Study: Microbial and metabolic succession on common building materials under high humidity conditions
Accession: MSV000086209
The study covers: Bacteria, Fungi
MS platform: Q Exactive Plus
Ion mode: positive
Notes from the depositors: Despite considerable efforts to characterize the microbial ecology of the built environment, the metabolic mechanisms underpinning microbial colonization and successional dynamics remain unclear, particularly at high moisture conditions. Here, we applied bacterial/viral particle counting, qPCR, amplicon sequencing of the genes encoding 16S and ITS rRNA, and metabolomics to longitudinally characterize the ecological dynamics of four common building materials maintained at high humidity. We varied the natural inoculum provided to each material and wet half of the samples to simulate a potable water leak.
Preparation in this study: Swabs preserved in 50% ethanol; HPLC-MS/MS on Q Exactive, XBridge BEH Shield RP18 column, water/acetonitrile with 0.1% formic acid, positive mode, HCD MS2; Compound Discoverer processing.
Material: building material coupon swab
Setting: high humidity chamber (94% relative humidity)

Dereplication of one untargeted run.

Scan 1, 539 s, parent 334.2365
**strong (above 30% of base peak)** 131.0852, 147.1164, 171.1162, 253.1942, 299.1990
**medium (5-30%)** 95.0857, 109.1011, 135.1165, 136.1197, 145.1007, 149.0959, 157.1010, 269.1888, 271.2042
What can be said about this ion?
Ion formula C20H32NO3+; adduct and structure open. (p = 1.00).
Fragment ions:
m/z 95.0857 C7H11+
m/z 109.1011 C8H13+
m/z 131.0852 C10H11+
m/z 135.1165 C10H15+
m/z 145.1007 C11H13+
m/z 147.1164 C11H15+
m/z 149.0959 C10H13O+
m/z 157.1010 C12H13+
m/z 171.1162 C13H15+
m/z 253.1942 C19H25+
m/z 269.1888 C19H25O+
m/z 271.2042 C19H27O+
m/z 299.1990 C20H27O2+

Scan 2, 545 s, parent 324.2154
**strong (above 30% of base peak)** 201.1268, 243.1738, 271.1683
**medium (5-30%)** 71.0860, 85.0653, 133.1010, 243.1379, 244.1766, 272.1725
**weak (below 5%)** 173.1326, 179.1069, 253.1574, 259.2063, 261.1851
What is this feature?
Likely formula C18H26O4 ([M+NH4]+, ion C18H30NO4+). (p = 0.99).
Fragment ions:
m/z 71.0860 C5H11+
m/z 85.0653 C5H9O+
m/z 133.1010 C10H13+
m/z 173.1326 C13H17+
m/z 179.1069 C11H15O2+
m/z 243.1379 C16H19O2+
m/z 243.1738 C17H23O+
m/z 253.1574 C18H21O+
m/z 261.1851 C17H25O2+
m/z 271.1683 C18H23O2+

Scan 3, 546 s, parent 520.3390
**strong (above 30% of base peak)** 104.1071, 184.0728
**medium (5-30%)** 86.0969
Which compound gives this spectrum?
Lipid: LPC 18:2 (C26H50NO7P, [M+H]+).
Fragment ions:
m/z 86.0969 C5H12N+
m/z 104.1071 C5H14NO+
m/z 184.0728 C5H15NO4P+

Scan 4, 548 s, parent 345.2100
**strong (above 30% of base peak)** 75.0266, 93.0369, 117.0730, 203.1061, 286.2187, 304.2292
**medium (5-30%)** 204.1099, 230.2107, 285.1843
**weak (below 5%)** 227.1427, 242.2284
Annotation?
Unassigned.

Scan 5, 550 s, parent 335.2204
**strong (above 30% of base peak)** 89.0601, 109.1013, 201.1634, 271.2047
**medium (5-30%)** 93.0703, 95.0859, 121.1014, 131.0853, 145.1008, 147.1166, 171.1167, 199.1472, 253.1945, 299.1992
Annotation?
Likely formula C20H30O4 ([M+H]+, ion C20H31O4+). (p = 0.93).
Fragment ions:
m/z 93.0703 C7H9+
m/z 95.0859 C7H11+
m/z 109.1013 C8H13+
m/z 121.1014 C9H13+
m/z 131.0853 C10H11+
m/z 145.1008 C11H13+
m/z 147.1166 C11H15+
m/z 171.1167 C13H15+
m/z 199.1472 C15H19+
m/z 201.1634 C15H21+
m/z 253.1945 C19H25+
m/z 271.2047 C19H27O+
m/z 299.1992 C20H27O2+
Chance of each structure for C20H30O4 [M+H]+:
CC(C)C1(O)C=C2C(=O)CC3C(C)(C(=O)O)CCCC3(C)C2CC1: 0.08
CC1(C(=O)O)CCCC2(C)C3CC4OC(C)(C)C4(O)C=C3CCC12: 0.04
something else: 0.88

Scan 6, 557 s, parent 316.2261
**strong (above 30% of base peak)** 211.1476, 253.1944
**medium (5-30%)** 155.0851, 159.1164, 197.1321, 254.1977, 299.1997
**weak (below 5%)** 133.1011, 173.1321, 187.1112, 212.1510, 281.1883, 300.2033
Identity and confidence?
Ion formula C20H30NO2+; adduct and structure open. (p = 1.00).
Fragment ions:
m/z 133.1011 C10H13+
m/z 155.0851 C12H11+
m/z 159.1164 C12H15+
m/z 173.1321 C13H17+
m/z 187.1112 C13H15O+
m/z 197.1321 C15H17+
m/z 211.1476 C16H19+
m/z 253.1944 C19H25+
m/z 281.1883 C20H25O+
m/z 299.1997 C20H27O2+

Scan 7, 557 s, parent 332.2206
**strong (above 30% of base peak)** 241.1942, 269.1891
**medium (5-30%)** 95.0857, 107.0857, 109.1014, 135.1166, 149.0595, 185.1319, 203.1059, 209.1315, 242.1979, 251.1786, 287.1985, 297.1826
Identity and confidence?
Likely formula C20H26O3 ([M+NH4]+, ion C20H30NO3+). Class: Prenol lipids. (p = 0.97).
Fragment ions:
m/z 95.0857 C7H11+
m/z 107.0857 C8H11+
m/z 109.1014 C8H13+
m/z 135.1166 C10H15+
m/z 149.0595 C9H9O2+
m/z 185.1319 C14H17+
m/z 203.1059 C13H15O2+
m/z 241.1942 C18H25+
m/z 251.1786 C19H23+
m/z 269.1891 C19H25O+
m/z 287.1985 C19H27O2+
Chance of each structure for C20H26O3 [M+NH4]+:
CC(C)c1ccc2c(c1)C(=O)C(O)C1C(C)(C=O)CCCC21C: 0.08
CC(C)c1ccc2c(c1)C(=O)CC1C(C)(OC=O)CCCC21C: 0.06
CC(C)c1ccc2c(c1)C(=O)CC1C(C)(C(=O)O)CCCC21C: 0.05
something else: 0.81

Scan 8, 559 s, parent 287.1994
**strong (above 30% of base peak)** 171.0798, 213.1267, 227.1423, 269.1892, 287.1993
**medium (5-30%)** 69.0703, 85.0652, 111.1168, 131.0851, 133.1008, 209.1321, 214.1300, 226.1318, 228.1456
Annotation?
Ion formula C19H27O2+; adduct and structure open. (p = 1.00).
Fragment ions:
m/z 69.0703 C5H9+
m/z 85.0652 C5H9O+
m/z 111.1168 C8H15+
m/z 131.0851 C10H11+
m/z 133.1008 C10H13+
m/z 171.0798 C12H11O+
m/z 209.1321 C16H17+
m/z 213.1267 C15H17O+
m/z 227.1423 C16H19O+
m/z 269.1892 C19H25O+
m/z 287.1993 C19H27O2+ precursor

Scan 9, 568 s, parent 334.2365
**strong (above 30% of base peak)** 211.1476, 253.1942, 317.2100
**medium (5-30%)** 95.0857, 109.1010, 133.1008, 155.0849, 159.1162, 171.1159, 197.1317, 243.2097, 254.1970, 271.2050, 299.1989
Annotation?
Likely formula C20H28O3 ([M+NH4]+, ion C20H32NO3+). (p = 0.98).
Fragment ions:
m/z 95.0857 C7H11+
m/z 109.1010 C8H13+
m/z 133.1008 C10H13+
m/z 155.0849 C12H11+
m/z 159.1162 C12H15+
m/z 171.1159 C13H15+
m/z 243.2097 C18H27+
m/z 253.1942 C19H25+
m/z 271.2050 C19H27O+
m/z 299.1989 C20H27O2+
m/z 317.2100 C20H29O3+
Chance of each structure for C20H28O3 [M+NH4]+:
CC(C)(O)c1ccc2c(c1)CCC1C(C)(C(=O)O)CCCC21C: 0.08
CC(C)c1ccc2c(c1)C(O)CC1C(C)(C(=O)O)CCCC21C: 0.07
Majusanic acid E, CC(CO)c1ccc2c(c1)CCC1C(C)(C(=O)O)CCCC21C: 0.03
something else: 0.82

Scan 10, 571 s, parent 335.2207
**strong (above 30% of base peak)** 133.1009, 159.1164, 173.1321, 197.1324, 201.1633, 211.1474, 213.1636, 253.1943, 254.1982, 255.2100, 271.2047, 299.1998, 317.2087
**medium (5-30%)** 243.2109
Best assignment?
Ion formula C20H31O4+; adduct and structure open. (p = 1.00).
Fragment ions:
m/z 133.1009 C10H13+
m/z 159.1164 C12H15+
m/z 173.1321 C13H17+
m/z 201.1633 C15H21+
m/z 213.1636 C16H21+
m/z 243.2109 C18H27+
m/z 253.1943 C19H25+
m/z 255.2100 C19H27+
m/z 271.2047 C19H27O+
m/z 299.1998 C20H27O2+

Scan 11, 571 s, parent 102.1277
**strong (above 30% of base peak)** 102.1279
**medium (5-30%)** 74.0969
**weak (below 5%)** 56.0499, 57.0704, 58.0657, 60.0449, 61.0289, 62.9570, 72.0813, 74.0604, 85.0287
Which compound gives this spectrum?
Likely formula C6H15N ([M+H]+, ion C6H16N+). Class: Organonitrogen compounds. (p = 0.95).
Fragment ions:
m/z 57.0704 C4H9+
m/z 58.0657 C3H8N+
m/z 72.0813 C4H10N+
m/z 74.0969 C4H12N+
m/z 102.1279 C6H16N+ precursor
Chance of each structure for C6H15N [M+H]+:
Triethylamine, CCN(CC)CC: 0.44
something else: 0.56

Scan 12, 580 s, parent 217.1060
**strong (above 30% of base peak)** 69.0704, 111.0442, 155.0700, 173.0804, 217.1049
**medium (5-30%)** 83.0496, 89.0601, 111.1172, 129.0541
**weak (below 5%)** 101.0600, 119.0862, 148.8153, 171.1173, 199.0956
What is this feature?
No annotation.
